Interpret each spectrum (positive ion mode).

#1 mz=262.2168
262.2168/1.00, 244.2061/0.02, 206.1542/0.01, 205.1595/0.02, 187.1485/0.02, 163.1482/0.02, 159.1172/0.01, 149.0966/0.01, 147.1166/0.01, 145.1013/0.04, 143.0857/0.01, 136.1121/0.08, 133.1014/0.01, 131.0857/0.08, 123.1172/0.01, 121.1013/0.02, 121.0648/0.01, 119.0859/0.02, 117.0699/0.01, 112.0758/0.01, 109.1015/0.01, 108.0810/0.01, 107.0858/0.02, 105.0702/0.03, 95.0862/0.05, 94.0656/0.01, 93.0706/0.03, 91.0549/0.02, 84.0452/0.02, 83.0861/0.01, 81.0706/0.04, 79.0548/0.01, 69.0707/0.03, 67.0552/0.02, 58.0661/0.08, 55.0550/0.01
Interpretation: Ion formula C17H28NO+; adduct and structure open. Estimated probability 0.94. CE 27.5.
Peak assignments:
- 55.0550 = C4H7+
- 58.0661 = C3H8N+
- 67.0552 = C5H7+
- 69.0707 = C5H9+
- 79.0548 = C6H7+
- 81.0706 = C6H9+
- 83.0861 = C6H11+
- 84.0452 = C4H6NO+
- 91.0549 = C7H7+
- 93.0706 = C7H9+
- 94.0656 = C6H8N+
- 95.0862 = C7H11+
- 105.0702 = C8H9+
- 107.0858 = C8H11+
- 108.0810 = C7H10N+
- 109.1015 = C8H13+
- 112.0758 = C6H10NO+
- 117.0699 = C9H9+
- 119.0859 = C9H11+
- 121.0648 = C8H9O+
- 121.1013 = C9H13+
- 123.1172 = C9H15+
- 131.0857 = C10H11+
- 133.1014 = C10H13+
- 136.1121 = C9H14N+
- 143.0857 = C11H11+
- 145.1013 = C11H13+
- 147.1166 = C11H15+
- 149.0966 = C10H13O+
- 159.1172 = C12H15+
- 163.1482 = C12H19+ (C5H9NO lost)
- 187.1485 = C14H19+ (C3H9NO lost)
- 205.1595 = C14H21O+ (C3H7N lost)
- 206.1542 = C13H20NO+ (C4H8 lost)
- 244.2061 = C17H26N+ (H2O lost)
- 262.2168 = C17H28NO+ (precursor)

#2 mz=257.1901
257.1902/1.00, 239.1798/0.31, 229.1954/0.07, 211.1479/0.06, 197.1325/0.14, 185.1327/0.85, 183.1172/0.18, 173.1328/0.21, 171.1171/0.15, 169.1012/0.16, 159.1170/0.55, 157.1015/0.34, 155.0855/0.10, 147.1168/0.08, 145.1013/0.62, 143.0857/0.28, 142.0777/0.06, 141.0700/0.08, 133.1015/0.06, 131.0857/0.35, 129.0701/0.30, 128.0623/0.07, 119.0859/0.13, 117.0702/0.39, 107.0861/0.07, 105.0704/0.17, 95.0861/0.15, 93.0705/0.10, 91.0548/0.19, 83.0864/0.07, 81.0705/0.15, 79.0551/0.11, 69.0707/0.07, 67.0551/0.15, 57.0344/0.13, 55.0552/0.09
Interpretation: Ion formula C18H25O+; adduct and structure open. Estimated probability 1.00. CE 27.5.
Peak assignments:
- 55.0552 = C4H7+
- 57.0344 = C3H5O+
- 67.0551 = C5H7+
- 69.0707 = C5H9+
- 79.0551 = C6H7+
- 81.0705 = C6H9+
- 83.0864 = C6H11+
- 91.0548 = C7H7+
- 93.0705 = C7H9+
- 95.0861 = C7H11+
- 105.0704 = C8H9+
- 107.0861 = C8H11+
- 117.0702 = C9H9+
- 119.0859 = C9H11+
- 129.0701 = C10H9+
- 131.0857 = C10H11+
- 133.1015 = C10H13+
- 141.0700 = C11H9+
- 143.0857 = C11H11+
- 145.1013 = C11H13+
- 147.1168 = C11H15+
- 155.0855 = C12H11+
- 157.1015 = C12H13+
- 159.1170 = C12H15+ (C6H10O lost)
- 169.1012 = C13H13+ (C5H12O lost)
- 171.1171 = C13H15+ (C5H10O lost)
- 173.1328 = C13H17+ (C5H8O lost)
- 183.1172 = C14H15+ (C4H10O lost)
- 185.1327 = C14H17+ (C4H8O lost)
- 197.1325 = C15H17+ (C3H8O lost)
- 211.1479 = C16H19+ (C2H6O lost)
- 229.1954 = C17H25+ (CO lost)
- 239.1798 = C18H23+ (H2O lost)
- 257.1902 = C18H25O+ (precursor)

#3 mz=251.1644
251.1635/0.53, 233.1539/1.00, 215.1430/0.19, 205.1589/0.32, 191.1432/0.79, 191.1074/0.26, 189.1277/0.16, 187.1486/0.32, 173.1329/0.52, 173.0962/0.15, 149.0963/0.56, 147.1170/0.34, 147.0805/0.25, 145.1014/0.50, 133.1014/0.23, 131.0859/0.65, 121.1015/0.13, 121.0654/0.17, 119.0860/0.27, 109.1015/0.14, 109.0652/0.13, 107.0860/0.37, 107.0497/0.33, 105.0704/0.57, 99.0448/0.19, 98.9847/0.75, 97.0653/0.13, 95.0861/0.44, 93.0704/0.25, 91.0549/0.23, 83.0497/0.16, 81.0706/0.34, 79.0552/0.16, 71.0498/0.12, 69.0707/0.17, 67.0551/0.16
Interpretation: Ion formula C15H23O3+; adduct and structure open. Estimated probability 1.00. CE 27.5.
Peak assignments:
- 67.0551 = C5H7+
- 69.0707 = C5H9+
- 71.0498 = C4H7O+
- 79.0552 = C6H7+
- 81.0706 = C6H9+
- 83.0497 = C5H7O+
- 91.0549 = C7H7+
- 93.0704 = C7H9+
- 95.0861 = C7H11+
- 97.0653 = C6H9O+
- 99.0448 = C5H7O2+
- 105.0704 = C8H9+
- 107.0497 = C7H7O+
- 107.0860 = C8H11+
- 109.0652 = C7H9O+
- 109.1015 = C8H13+
- 119.0860 = C9H11+
- 121.0654 = C8H9O+
- 121.1015 = C9H13+
- 131.0859 = C10H11+
- 133.1014 = C10H13+
- 145.1014 = C11H13+
- 147.0805 = C10H11O+
- 147.1170 = C11H15+
- 149.0963 = C10H13O+
- 173.0962 = C12H13O+ (C3H10O2 lost)
- 173.1329 = C13H17+ (C2H6O3 lost)
- 187.1486 = C14H19+ (CH2O2 + H2O lost)
- 189.1277 = C13H17O+ (C2H6O2 lost)
- 191.1074 = C12H15O2+ (C3H8O lost)
- 191.1432 = C13H19O+ (C2H4O2 lost)
- 205.1589 = C14H21O+ (CH2O2 lost)
- 215.1430 = C15H19O+ (2 H2O lost)
- 233.1539 = C15H21O2+ (H2O lost)
- 251.1635 = C15H23O3+ (precursor)

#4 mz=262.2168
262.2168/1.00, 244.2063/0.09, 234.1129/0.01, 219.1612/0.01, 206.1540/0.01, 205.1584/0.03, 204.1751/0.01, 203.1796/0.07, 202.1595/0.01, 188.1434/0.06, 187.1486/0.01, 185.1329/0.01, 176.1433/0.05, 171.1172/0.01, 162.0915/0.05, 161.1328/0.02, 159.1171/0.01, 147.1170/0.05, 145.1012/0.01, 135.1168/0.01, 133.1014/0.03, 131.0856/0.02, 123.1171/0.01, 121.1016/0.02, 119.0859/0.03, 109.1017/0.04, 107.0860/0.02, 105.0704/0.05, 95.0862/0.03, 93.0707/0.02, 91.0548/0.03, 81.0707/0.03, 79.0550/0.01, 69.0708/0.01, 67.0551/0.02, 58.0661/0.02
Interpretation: Ion formula C17H28NO+; adduct and structure open. Estimated probability 0.99. CE 27.5.
Peak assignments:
- 58.0661 = C3H8N+
- 67.0551 = C5H7+
- 69.0708 = C5H9+
- 79.0550 = C6H7+
- 81.0707 = C6H9+
- 91.0548 = C7H7+
- 93.0707 = C7H9+
- 95.0862 = C7H11+
- 105.0704 = C8H9+
- 107.0860 = C8H11+
- 109.1017 = C8H13+
- 119.0859 = C9H11+
- 121.1016 = C9H13+
- 123.1171 = C9H15+
- 131.0856 = C10H11+
- 133.1014 = C10H13+
- 135.1168 = C10H15+
- 145.1012 = C11H13+
- 147.1170 = C11H15+
- 159.1171 = C12H15+
- 161.1328 = C12H17+
- 162.0915 = C10H12NO+
- 176.1433 = C12H18N+ (C5H10O lost)
- 185.1329 = C14H17+ (C3H11NO lost)
- 187.1486 = C14H19+ (C3H9NO lost)
- 188.1434 = C13H18N+ (C4H10O lost)
- 202.1595 = C14H20N+ (C3H8O lost)
- 203.1796 = C15H23+ (C2H5NO lost)
- 204.1751 = C14H22N+ (C3H6O lost)
- 205.1584 = C14H21O+ (C3H7N lost)
- 206.1540 = C13H20NO+ (C4H8 lost)
- 244.2063 = C17H26N+ (H2O lost)
- 262.2168 = C17H28NO+ (precursor)

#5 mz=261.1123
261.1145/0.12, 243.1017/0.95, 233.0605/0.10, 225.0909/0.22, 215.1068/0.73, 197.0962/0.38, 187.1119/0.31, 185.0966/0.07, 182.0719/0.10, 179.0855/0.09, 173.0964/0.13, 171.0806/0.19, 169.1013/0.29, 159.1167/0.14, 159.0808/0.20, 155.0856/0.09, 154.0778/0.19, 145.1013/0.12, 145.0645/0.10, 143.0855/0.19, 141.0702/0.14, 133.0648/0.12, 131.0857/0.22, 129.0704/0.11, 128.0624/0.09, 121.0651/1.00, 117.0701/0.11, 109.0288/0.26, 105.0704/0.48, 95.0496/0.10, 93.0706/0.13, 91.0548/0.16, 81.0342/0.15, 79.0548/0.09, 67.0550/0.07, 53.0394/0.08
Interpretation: Likely formula C15H16O4 ([M+H]+, ion C15H17O4+). Estimated probability 0.84. CE 27.5.
Structure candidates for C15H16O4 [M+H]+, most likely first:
- C=C1C(=O)OC2C1CC=C(C)C1C(=O)C=C(CO)C12 0.22
- something else 0.78
Peak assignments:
- 53.0394 = C4H5+
- 67.0550 = C5H7+
- 79.0548 = C6H7+
- 81.0342 = C5H5O+
- 91.0548 = C7H7+
- 93.0706 = C7H9+
- 95.0496 = C6H7O+
- 105.0704 = C8H9+
- 109.0288 = C6H5O2+
- 117.0701 = C9H9+
- 121.0651 = C8H9O+
- 129.0704 = C10H9+
- 131.0857 = C10H11+
- 133.0648 = C9H9O+
- 141.0702 = C11H9+
- 143.0855 = C11H11+
- 145.0645 = C10H9O+
- 145.1013 = C11H13+
- 154.0778 = C12H10+•
- 155.0856 = C12H11+
- 159.0808 = C11H11O+
- 159.1167 = C12H15+
- 169.1013 = C13H13+ (C2H4O4 lost)
- 171.0806 = C12H11O+ (C3H6O3 lost)
- 173.0964 = C12H13O+ (C3H4O3 lost)
- 179.0855 = C14H11+ (CH6O4 lost)
- 185.0966 = C13H13O+ (C2H4O3 lost)
- 187.1119 = C13H15O+ (C2H2O3 lost)
- 197.0962 = C14H13O+ (CH2O2 + H2O lost)
- 215.1068 = C14H15O2+ (CH2O2 lost)
- 225.0909 = C15H13O2+ (2 H2O lost)
- 243.1017 = C15H15O3+ (H2O lost)
- 261.1145 = C15H17O4+ (precursor)

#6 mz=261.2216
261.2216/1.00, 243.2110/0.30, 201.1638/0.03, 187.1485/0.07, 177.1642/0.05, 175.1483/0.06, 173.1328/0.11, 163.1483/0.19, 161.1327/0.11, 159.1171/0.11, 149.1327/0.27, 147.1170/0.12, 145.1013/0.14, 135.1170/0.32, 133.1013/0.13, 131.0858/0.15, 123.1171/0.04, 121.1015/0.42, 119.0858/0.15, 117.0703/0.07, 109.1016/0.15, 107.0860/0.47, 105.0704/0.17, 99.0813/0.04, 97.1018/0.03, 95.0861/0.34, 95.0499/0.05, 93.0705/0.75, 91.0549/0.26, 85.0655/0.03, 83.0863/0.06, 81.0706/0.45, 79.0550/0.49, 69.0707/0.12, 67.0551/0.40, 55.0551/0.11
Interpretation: Ion formula C18H29O+; adduct and structure open. Estimated probability 1.00. CE 27.5.
Peak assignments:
- 55.0551 = C4H7+
- 67.0551 = C5H7+
- 69.0707 = C5H9+
- 79.0550 = C6H7+
- 81.0706 = C6H9+
- 83.0863 = C6H11+
- 85.0655 = C5H9O+
- 91.0549 = C7H7+
- 93.0705 = C7H9+
- 95.0499 = C6H7O+
- 95.0861 = C7H11+
- 97.1018 = C7H13+
- 99.0813 = C6H11O+
- 105.0704 = C8H9+
- 107.0860 = C8H11+
- 109.1016 = C8H13+
- 117.0703 = C9H9+
- 119.0858 = C9H11+
- 121.1015 = C9H13+
- 123.1171 = C9H15+
- 131.0858 = C10H11+
- 133.1013 = C10H13+
- 135.1170 = C10H15+
- 145.1013 = C11H13+
- 147.1170 = C11H15+
- 149.1327 = C11H17+
- 159.1171 = C12H15+
- 161.1327 = C12H17+
- 163.1483 = C12H19+ (C6H10O lost)
- 173.1328 = C13H17+ (C5H12O lost)
- 175.1483 = C13H19+ (C5H10O lost)
- 177.1642 = C13H21+ (C5H8O lost)
- 187.1485 = C14H19+ (C4H10O lost)
- 201.1638 = C15H21+ (C3H8O lost)
- 243.2110 = C18H27+ (H2O lost)
- 261.2216 = C18H29O+ (precursor)

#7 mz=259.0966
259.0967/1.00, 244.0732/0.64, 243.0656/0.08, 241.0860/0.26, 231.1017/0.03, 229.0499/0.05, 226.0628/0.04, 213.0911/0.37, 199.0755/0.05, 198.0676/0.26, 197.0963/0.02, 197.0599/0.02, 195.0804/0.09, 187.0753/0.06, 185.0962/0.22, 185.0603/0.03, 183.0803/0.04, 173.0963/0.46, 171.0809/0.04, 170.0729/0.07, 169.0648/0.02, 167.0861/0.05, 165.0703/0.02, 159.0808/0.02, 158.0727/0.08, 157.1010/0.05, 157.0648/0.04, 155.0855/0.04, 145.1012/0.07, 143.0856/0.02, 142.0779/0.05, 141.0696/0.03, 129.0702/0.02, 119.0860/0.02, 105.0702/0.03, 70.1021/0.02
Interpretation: Likely formula C15H14O4 ([M+H]+, ion C15H15O4+). Estimated probability 0.84. CE 27.5.
Peak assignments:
- 105.0702 = C8H9+
- 141.0696 = C11H9+
- 145.1012 = C11H13+
- 155.0855 = C12H11+
- 157.0648 = C11H9O+
- 157.1010 = C12H13+
- 158.0727 = C11H10O+•
- 167.0861 = C13H11+ (C2H4O4 lost)
- 170.0729 = C12H10O+•
- 171.0809 = C12H11O+ (C3H4O3 lost)
- 173.0963 = C12H13O+ (C3H2O3 lost)
- 183.0803 = C13H11O+ (C2H4O3 lost)
- 185.0603 = C12H9O2+ (C3H6O2 lost)
- 185.0962 = C13H13O+ (C2H2O3 lost)
- 187.0753 = C12H11O2+ (C3H4O2 lost)
- 195.0804 = C14H11O+ (CH2O2 + H2O lost)
- 198.0676 = C13H10O2+•
- 199.0755 = C13H11O2+ (C2H4O2 lost)
- 213.0911 = C14H13O2+ (CH2O2 lost)
- 229.0499 = C13H9O4+ (C2H6 lost)
- 231.1017 = C14H15O3+ (CO lost)
- 241.0860 = C15H13O3+ (H2O lost)
- 243.0656 = C14H11O4+ (CH4 lost)
- 244.0732 = C14H12O4+•
- 259.0967 = C15H15O4+ (precursor)

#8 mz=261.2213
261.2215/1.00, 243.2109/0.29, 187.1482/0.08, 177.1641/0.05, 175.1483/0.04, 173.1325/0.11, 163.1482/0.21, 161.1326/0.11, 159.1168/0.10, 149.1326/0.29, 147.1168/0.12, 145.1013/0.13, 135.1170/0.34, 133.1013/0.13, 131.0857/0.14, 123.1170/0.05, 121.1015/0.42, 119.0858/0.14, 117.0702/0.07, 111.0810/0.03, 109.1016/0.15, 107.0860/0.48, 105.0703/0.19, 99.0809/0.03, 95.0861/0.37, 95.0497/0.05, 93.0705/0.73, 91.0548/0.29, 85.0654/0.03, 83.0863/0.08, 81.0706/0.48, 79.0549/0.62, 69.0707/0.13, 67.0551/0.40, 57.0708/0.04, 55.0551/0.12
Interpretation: Ion formula C18H29O+; adduct and structure open. Estimated probability 1.00. CE 27.5.
Peak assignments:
- 55.0551 = C4H7+
- 57.0708 = C4H9+
- 67.0551 = C5H7+
- 69.0707 = C5H9+
- 79.0549 = C6H7+
- 81.0706 = C6H9+
- 83.0863 = C6H11+
- 85.0654 = C5H9O+
- 91.0548 = C7H7+
- 93.0705 = C7H9+
- 95.0497 = C6H7O+
- 95.0861 = C7H11+
- 99.0809 = C6H11O+
- 105.0703 = C8H9+
- 107.0860 = C8H11+
- 109.1016 = C8H13+
- 111.0810 = C7H11O+
- 117.0702 = C9H9+
- 119.0858 = C9H11+
- 121.1015 = C9H13+
- 123.1170 = C9H15+
- 131.0857 = C10H11+
- 133.1013 = C10H13+
- 135.1170 = C10H15+
- 145.1013 = C11H13+
- 147.1168 = C11H15+
- 149.1326 = C11H17+
- 159.1168 = C12H15+
- 161.1326 = C12H17+
- 163.1482 = C12H19+ (C6H10O lost)
- 173.1325 = C13H17+ (C5H12O lost)
- 175.1483 = C13H19+ (C5H10O lost)
- 177.1641 = C13H21+ (C5H8O lost)
- 187.1482 = C14H19+ (C4H10O lost)
- 243.2109 = C18H27+ (H2O lost)
- 261.2215 = C18H29O+ (precursor)

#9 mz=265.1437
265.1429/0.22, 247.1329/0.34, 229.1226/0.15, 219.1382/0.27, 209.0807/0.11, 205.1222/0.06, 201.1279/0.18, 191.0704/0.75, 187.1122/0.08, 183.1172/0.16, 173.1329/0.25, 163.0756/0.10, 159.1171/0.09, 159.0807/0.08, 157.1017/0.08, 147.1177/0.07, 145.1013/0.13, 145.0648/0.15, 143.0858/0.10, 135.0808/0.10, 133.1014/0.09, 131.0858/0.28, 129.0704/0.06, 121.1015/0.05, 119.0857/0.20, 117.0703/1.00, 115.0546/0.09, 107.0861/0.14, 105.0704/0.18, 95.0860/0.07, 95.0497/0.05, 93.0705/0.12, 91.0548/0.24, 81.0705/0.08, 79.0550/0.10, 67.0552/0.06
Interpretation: Ion formula C15H21O4+; adduct and structure open. Estimated probability 1.00. CE 27.5.
Peak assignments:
- 67.0552 = C5H7+
- 79.0550 = C6H7+
- 81.0705 = C6H9+
- 91.0548 = C7H7+
- 93.0705 = C7H9+
- 95.0497 = C6H7O+
- 95.0860 = C7H11+
- 105.0704 = C8H9+
- 107.0861 = C8H11+
- 115.0546 = C9H7+
- 117.0703 = C9H9+
- 119.0857 = C9H11+
- 121.1015 = C9H13+
- 129.0704 = C10H9+
- 131.0858 = C10H11+
- 133.1014 = C10H13+
- 135.0808 = C9H11O+
- 143.0858 = C11H11+
- 145.0648 = C10H9O+
- 145.1013 = C11H13+
- 147.1177 = C11H15+
- 157.1017 = C12H13+
- 159.0807 = C11H11O+
- 159.1171 = C12H15+
- 163.0756 = C10H11O2+
- 173.1329 = C13H17+ (C2H4O4 lost)
- 183.1172 = C14H15+ (CH6O4 lost)
- 187.1122 = C13H15O+ (C2H6O3 lost)
- 191.0704 = C11H11O3+ (C4H10O lost)
- 201.1279 = C14H17O+ (CH2O2 + H2O lost)
- 205.1222 = C13H17O2+ (C2H4O2 lost)
- 209.0807 = C11H13O4+ (C4H8 lost)
- 219.1382 = C14H19O2+ (CH2O2 lost)
- 229.1226 = C15H17O2+ (2 H2O lost)
- 247.1329 = C15H19O3+ (H2O lost)
- 265.1429 = C15H21O4+ (precursor)

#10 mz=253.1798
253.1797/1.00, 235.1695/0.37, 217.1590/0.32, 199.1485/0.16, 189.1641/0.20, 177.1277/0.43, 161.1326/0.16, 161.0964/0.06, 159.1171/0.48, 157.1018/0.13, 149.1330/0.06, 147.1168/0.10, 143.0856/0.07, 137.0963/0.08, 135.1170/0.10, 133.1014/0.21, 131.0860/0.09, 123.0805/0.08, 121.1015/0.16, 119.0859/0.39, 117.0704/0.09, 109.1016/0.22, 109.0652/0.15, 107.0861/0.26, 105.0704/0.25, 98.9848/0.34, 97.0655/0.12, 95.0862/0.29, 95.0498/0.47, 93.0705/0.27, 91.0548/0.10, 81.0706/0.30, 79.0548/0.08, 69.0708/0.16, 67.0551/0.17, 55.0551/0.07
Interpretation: Likely formula C15H24O3 ([M+H]+, ion C15H25O3+). Estimated probability 0.75. CE 27.5.
Peak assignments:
- 55.0551 = C4H7+
- 67.0551 = C5H7+
- 69.0708 = C5H9+
- 79.0548 = C6H7+
- 81.0706 = C6H9+
- 91.0548 = C7H7+
- 93.0705 = C7H9+
- 95.0498 = C6H7O+
- 95.0862 = C7H11+
- 97.0655 = C6H9O+
- 105.0704 = C8H9+
- 107.0861 = C8H11+
- 109.0652 = C7H9O+
- 109.1016 = C8H13+
- 117.0704 = C9H9+
- 119.0859 = C9H11+
- 121.1015 = C9H13+
- 123.0805 = C8H11O+
- 131.0860 = C10H11+
- 133.1014 = C10H13+
- 135.1170 = C10H15+
- 137.0963 = C9H13O+
- 147.1168 = C11H15+
- 149.1330 = C11H17+
- 157.1018 = C12H13+ (C3H12O3 lost)
- 159.1171 = C12H15+ (C3H10O3 lost)
- 161.1326 = C12H17+ (C3H8O3 lost)
- 177.1277 = C12H17O+ (C3H8O2 lost)
- 189.1641 = C14H21+ (CH2O2 + H2O lost)
- 199.1485 = C15H19+ (3 H2O lost)
- 217.1590 = C15H21O+ (2 H2O lost)
- 235.1695 = C15H23O2+ (H2O lost)
- 253.1797 = C15H25O3+ (precursor)

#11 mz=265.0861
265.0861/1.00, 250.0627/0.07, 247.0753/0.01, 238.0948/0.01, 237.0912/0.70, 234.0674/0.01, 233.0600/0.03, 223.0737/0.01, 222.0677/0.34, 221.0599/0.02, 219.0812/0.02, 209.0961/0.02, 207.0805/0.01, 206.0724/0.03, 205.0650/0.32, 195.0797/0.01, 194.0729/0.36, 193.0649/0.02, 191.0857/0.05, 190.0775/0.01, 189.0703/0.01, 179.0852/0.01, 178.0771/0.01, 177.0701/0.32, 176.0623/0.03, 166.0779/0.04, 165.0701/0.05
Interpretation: Ion formula C17H13O3+; adduct and structure open. Estimated probability 1.00. CE 27.5.
Peak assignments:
- 165.0701 = C13H9+
- 177.0701 = C14H9+ (C3H4O3 lost)
- 191.0857 = C15H11+ (C2H2O3 lost)
- 194.0729 = C14H10O+•
- 205.0650 = C15H9O+ (C2H4O2 lost)
- 222.0677 = C15H10O2+•
- 237.0912 = C16H13O2+ (CO lost)
- 265.0861 = C17H13O3+ (precursor)

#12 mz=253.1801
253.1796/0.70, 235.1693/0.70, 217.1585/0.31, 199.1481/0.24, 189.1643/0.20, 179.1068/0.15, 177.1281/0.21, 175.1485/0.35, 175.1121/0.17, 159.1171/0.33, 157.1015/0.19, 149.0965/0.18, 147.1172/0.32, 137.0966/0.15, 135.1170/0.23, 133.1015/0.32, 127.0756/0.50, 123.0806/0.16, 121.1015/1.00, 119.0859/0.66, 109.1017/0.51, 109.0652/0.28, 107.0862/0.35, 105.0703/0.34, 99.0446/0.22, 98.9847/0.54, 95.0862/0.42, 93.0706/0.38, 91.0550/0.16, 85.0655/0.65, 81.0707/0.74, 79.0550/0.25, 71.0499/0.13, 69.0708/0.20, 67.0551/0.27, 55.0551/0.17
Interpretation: Likely formula C15H24O3 ([M+H]+, ion C15H25O3+). Estimated probability 0.93. CE 27.5.
Structure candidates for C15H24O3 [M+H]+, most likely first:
- tricinonoic acid, C=C(C=CC(CCC(C)=O)C(C)C)CCC(=O)O 0.15
- 7-methylidene-10-oxo-4-propan-2-ylundec-5-enoic acid, C=C(C=CC(CCC(=O)O)C(C)C)CCC(C)=O 0.08
- something else 0.77
Peak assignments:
- 55.0551 = C4H7+
- 67.0551 = C5H7+
- 69.0708 = C5H9+
- 71.0499 = C4H7O+
- 79.0550 = C6H7+
- 81.0707 = C6H9+
- 85.0655 = C5H9O+
- 91.0550 = C7H7+
- 93.0706 = C7H9+
- 95.0862 = C7H11+
- 99.0446 = C5H7O2+
- 105.0703 = C8H9+
- 107.0862 = C8H11+
- 109.0652 = C7H9O+
- 109.1017 = C8H13+
- 119.0859 = C9H11+
- 121.1015 = C9H13+
- 123.0806 = C8H11O+
- 127.0756 = C7H11O2+
- 133.1015 = C10H13+
- 135.1170 = C10H15+
- 137.0966 = C9H13O+
- 147.1172 = C11H15+
- 149.0965 = C10H13O+
- 157.1015 = C12H13+ (C3H12O3 lost)
- 159.1171 = C12H15+ (C3H10O3 lost)
- 175.1121 = C12H15O+ (C3H10O2 lost)
- 175.1485 = C13H19+ (C2H6O3 lost)
- 177.1281 = C12H17O+ (C3H8O2 lost)
- 179.1068 = C11H15O2+ (C4H10O lost)
- 189.1643 = C14H21+ (CH2O2 + H2O lost)
- 199.1481 = C15H19+ (3 H2O lost)
- 217.1585 = C15H21O+ (2 H2O lost)
- 235.1693 = C15H23O2+ (H2O lost)
- 253.1796 = C15H25O3+ (precursor)

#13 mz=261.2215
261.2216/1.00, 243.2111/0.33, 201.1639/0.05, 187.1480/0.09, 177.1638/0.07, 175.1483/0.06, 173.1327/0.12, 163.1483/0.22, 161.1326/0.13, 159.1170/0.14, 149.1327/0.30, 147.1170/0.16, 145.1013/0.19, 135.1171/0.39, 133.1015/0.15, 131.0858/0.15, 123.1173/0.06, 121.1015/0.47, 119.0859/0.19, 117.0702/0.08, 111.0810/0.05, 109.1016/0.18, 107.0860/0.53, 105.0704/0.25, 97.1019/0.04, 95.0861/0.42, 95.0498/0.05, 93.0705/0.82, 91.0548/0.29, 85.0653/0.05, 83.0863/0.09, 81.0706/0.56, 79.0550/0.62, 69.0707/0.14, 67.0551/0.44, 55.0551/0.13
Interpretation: Ion formula C18H29O+; adduct and structure open. Estimated probability 1.00. CE 27.5.
Peak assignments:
- 55.0551 = C4H7+
- 67.0551 = C5H7+
- 69.0707 = C5H9+
- 79.0550 = C6H7+
- 81.0706 = C6H9+
- 83.0863 = C6H11+
- 85.0653 = C5H9O+
- 91.0548 = C7H7+
- 93.0705 = C7H9+
- 95.0498 = C6H7O+
- 95.0861 = C7H11+
- 97.1019 = C7H13+
- 105.0704 = C8H9+
- 107.0860 = C8H11+
- 109.1016 = C8H13+
- 111.0810 = C7H11O+
- 117.0702 = C9H9+
- 119.0859 = C9H11+
- 121.1015 = C9H13+
- 123.1173 = C9H15+
- 131.0858 = C10H11+
- 133.1015 = C10H13+
- 135.1171 = C10H15+
- 145.1013 = C11H13+
- 147.1170 = C11H15+
- 149.1327 = C11H17+
- 159.1170 = C12H15+
- 161.1326 = C12H17+
- 163.1483 = C12H19+ (C6H10O lost)
- 173.1327 = C13H17+ (C5H12O lost)
- 175.1483 = C13H19+ (C5H10O lost)
- 177.1638 = C13H21+ (C5H8O lost)
- 187.1480 = C14H19+ (C4H10O lost)
- 201.1639 = C15H21+ (C3H8O lost)
- 243.2111 = C18H27+ (H2O lost)
- 261.2216 = C18H29O+ (precursor)

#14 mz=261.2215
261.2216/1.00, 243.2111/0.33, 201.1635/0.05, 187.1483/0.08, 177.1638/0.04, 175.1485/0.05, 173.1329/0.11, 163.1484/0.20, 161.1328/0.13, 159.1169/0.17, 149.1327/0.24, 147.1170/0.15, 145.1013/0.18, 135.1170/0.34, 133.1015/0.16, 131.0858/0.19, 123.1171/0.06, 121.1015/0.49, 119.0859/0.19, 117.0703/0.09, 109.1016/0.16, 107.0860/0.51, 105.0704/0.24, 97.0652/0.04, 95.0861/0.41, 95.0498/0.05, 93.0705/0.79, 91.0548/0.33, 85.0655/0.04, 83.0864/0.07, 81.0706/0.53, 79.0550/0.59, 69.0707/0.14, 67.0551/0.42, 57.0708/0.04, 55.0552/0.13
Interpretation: Ion formula C18H29O+; adduct and structure open. Estimated probability 1.00. CE 27.5.
Peak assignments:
- 55.0552 = C4H7+
- 57.0708 = C4H9+
- 67.0551 = C5H7+
- 69.0707 = C5H9+
- 79.0550 = C6H7+
- 81.0706 = C6H9+
- 83.0864 = C6H11+
- 85.0655 = C5H9O+
- 91.0548 = C7H7+
- 93.0705 = C7H9+
- 95.0498 = C6H7O+
- 95.0861 = C7H11+
- 97.0652 = C6H9O+
- 105.0704 = C8H9+
- 107.0860 = C8H11+
- 109.1016 = C8H13+
- 117.0703 = C9H9+
- 119.0859 = C9H11+
- 121.1015 = C9H13+
- 123.1171 = C9H15+
- 131.0858 = C10H11+
- 133.1015 = C10H13+
- 135.1170 = C10H15+
- 145.1013 = C11H13+
- 147.1170 = C11H15+
- 149.1327 = C11H17+
- 159.1169 = C12H15+
- 161.1328 = C12H17+
- 163.1484 = C12H19+ (C6H10O lost)
- 173.1329 = C13H17+ (C5H12O lost)
- 175.1485 = C13H19+ (C5H10O lost)
- 177.1638 = C13H21+ (C5H8O lost)
- 187.1483 = C14H19+ (C4H10O lost)
- 201.1635 = C15H21+ (C3H8O lost)
- 243.2111 = C18H27+ (H2O lost)
- 261.2216 = C18H29O+ (precursor)

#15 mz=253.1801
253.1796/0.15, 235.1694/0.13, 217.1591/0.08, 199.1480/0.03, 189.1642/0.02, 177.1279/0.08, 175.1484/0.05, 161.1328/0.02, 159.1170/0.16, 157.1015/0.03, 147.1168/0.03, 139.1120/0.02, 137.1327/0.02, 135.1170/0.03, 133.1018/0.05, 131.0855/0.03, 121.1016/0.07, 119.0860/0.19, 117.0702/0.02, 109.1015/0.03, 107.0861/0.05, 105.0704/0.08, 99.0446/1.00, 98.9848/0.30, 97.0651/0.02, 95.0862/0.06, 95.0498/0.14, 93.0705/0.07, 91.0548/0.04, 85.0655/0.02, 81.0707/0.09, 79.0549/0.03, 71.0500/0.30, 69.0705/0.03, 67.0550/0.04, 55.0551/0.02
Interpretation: Ion formula C15H25O3+; adduct and structure open. Estimated probability 1.00. CE 27.5.
Peak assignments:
- 71.0500 = C4H7O+
- 81.0707 = C6H9+
- 91.0548 = C7H7+
- 93.0705 = C7H9+
- 95.0498 = C6H7O+
- 95.0862 = C7H11+
- 99.0446 = C5H7O2+
- 105.0704 = C8H9+
- 107.0861 = C8H11+
- 119.0860 = C9H11+
- 121.1016 = C9H13+
- 133.1018 = C10H13+
- 159.1170 = C12H15+ (C3H10O3 lost)
- 175.1484 = C13H19+ (C2H6O3 lost)
- 177.1279 = C12H17O+ (C3H8O2 lost)
- 217.1591 = C15H21O+ (2 H2O lost)
- 235.1694 = C15H23O2+ (H2O lost)
- 253.1796 = C15H25O3+ (precursor)

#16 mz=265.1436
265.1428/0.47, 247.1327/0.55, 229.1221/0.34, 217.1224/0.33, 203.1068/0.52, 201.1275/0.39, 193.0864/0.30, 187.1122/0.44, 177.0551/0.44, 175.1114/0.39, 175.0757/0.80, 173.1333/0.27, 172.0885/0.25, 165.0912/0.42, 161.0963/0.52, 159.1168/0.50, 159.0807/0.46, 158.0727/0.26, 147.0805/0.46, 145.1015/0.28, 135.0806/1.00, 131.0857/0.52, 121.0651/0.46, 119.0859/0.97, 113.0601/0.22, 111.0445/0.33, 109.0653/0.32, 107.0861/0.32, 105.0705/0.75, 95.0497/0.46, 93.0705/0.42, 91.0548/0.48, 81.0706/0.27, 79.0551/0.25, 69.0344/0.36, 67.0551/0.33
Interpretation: Ion formula C15H21O4+; adduct and structure open. Estimated probability 1.00. CE 27.5.
Peak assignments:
- 67.0551 = C5H7+
- 69.0344 = C4H5O+
- 79.0551 = C6H7+
- 81.0706 = C6H9+
- 91.0548 = C7H7+
- 93.0705 = C7H9+
- 95.0497 = C6H7O+
- 105.0705 = C8H9+
- 107.0861 = C8H11+
- 109.0653 = C7H9O+
- 111.0445 = C6H7O2+
- 113.0601 = C6H9O2+
- 119.0859 = C9H11+
- 121.0651 = C8H9O+
- 131.0857 = C10H11+
- 135.0806 = C9H11O+
- 145.1015 = C11H13+
- 147.0805 = C10H11O+
- 158.0727 = C11H10O+•
- 159.0807 = C11H11O+
- 159.1168 = C12H15+
- 161.0963 = C11H13O+
- 165.0912 = C10H13O2+
- 172.0885 = C12H12O+•
- 173.1333 = C13H17+ (C2H4O4 lost)
- 175.0757 = C11H11O2+ (C4H10O2 lost)
- 175.1114 = C12H15O+ (C3H6O3 lost)
- 177.0551 = C10H9O3+ (C5H12O lost)
- 187.1122 = C13H15O+ (C2H6O3 lost)
- 193.0864 = C11H13O3+ (C4H8O lost)
- 201.1275 = C14H17O+ (CH2O2 + H2O lost)
- 203.1068 = C13H15O2+ (C2H6O2 lost)
- 217.1224 = C14H17O2+ (CH4O2 lost)
- 229.1221 = C15H17O2+ (2 H2O lost)
- 247.1327 = C15H19O3+ (H2O lost)
- 265.1428 = C15H21O4+ (precursor)

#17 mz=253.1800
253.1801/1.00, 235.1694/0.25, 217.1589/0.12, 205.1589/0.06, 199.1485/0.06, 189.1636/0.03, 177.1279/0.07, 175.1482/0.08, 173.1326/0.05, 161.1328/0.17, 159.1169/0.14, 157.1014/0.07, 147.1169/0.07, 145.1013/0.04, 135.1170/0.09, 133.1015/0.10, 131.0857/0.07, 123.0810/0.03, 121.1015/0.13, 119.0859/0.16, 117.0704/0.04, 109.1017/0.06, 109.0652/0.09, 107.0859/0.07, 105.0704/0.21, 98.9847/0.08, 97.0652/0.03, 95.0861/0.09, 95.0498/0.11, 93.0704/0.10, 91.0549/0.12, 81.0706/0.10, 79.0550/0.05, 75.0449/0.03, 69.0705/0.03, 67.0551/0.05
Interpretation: Ion formula C15H25O3+; adduct and structure open. Estimated probability 1.00. CE 27.5.
Peak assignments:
- 67.0551 = C5H7+
- 69.0705 = C5H9+
- 75.0449 = C3H7O2+
- 79.0550 = C6H7+
- 81.0706 = C6H9+
- 91.0549 = C7H7+
- 93.0704 = C7H9+
- 95.0498 = C6H7O+
- 95.0861 = C7H11+
- 97.0652 = C6H9O+
- 105.0704 = C8H9+
- 107.0859 = C8H11+
- 109.0652 = C7H9O+
- 109.1017 = C8H13+
- 117.0704 = C9H9+
- 119.0859 = C9H11+
- 121.1015 = C9H13+
- 123.0810 = C8H11O+
- 131.0857 = C10H11+
- 133.1015 = C10H13+
- 135.1170 = C10H15+
- 147.1169 = C11H15+
- 157.1014 = C12H13+ (C3H12O3 lost)
- 159.1169 = C12H15+ (C3H10O3 lost)
- 161.1328 = C12H17+ (C3H8O3 lost)
- 173.1326 = C13H17+ (C2H8O3 lost)
- 175.1482 = C13H19+ (C2H6O3 lost)
- 177.1279 = C12H17O+ (C3H8O2 lost)
- 189.1636 = C14H21+ (CH2O2 + H2O lost)
- 199.1485 = C15H19+ (3 H2O lost)
- 205.1589 = C14H21O+ (CH4O2 lost)
- 217.1589 = C15H21O+ (2 H2O lost)
- 235.1694 = C15H23O2+ (H2O lost)
- 253.1801 = C15H25O3+ (precursor)

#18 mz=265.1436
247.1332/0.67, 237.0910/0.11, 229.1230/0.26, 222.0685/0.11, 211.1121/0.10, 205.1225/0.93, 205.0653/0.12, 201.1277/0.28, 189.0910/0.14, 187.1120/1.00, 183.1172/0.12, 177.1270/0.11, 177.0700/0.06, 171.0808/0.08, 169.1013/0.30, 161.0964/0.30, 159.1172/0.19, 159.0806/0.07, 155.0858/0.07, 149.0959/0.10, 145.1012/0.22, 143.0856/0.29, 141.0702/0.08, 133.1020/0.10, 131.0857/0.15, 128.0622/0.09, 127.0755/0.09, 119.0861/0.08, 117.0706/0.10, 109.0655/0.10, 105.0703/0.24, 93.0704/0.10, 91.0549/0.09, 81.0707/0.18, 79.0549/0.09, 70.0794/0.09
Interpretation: Ion formula C15H21O4+; adduct and structure open. Estimated probability 1.00. CE 27.5.
Peak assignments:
- 79.0549 = C6H7+
- 81.0707 = C6H9+
- 91.0549 = C7H7+
- 93.0704 = C7H9+
- 105.0703 = C8H9+
- 109.0655 = C7H9O+
- 117.0706 = C9H9+
- 119.0861 = C9H11+
- 127.0755 = C7H11O2+
- 131.0857 = C10H11+
- 133.1020 = C10H13+
- 141.0702 = C11H9+
- 143.0856 = C11H11+
- 145.1012 = C11H13+
- 149.0959 = C10H13O+
- 155.0858 = C12H11+
- 159.0806 = C11H11O+
- 159.1172 = C12H15+
- 161.0964 = C11H13O+
- 169.1013 = C13H13+ (C2H8O4 lost)
- 171.0808 = C12H11O+ (C3H10O3 lost)
- 177.0700 = C14H9+ (CH12O4 lost)
- 177.1270 = C12H17O+ (C3H4O3 lost)
- 183.1172 = C14H15+ (CH6O4 lost)
- 187.1120 = C13H15O+ (C2H6O3 lost)
- 189.0910 = C12H13O2+ (C3H8O2 lost)
- 201.1277 = C14H17O+ (CH2O2 + H2O lost)
- 205.1225 = C13H17O2+ (C2H4O2 lost)
- 211.1121 = C15H15O+ (3 H2O lost)
- 229.1230 = C15H17O2+ (2 H2O lost)
- 247.1332 = C15H19O3+ (H2O lost)

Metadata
Source given for the study: Laurus nobilis
Acquired on: Q Exactive
Dataset: Reference metabolome of Laurus nobilis, several tissues, redundant spectra removed
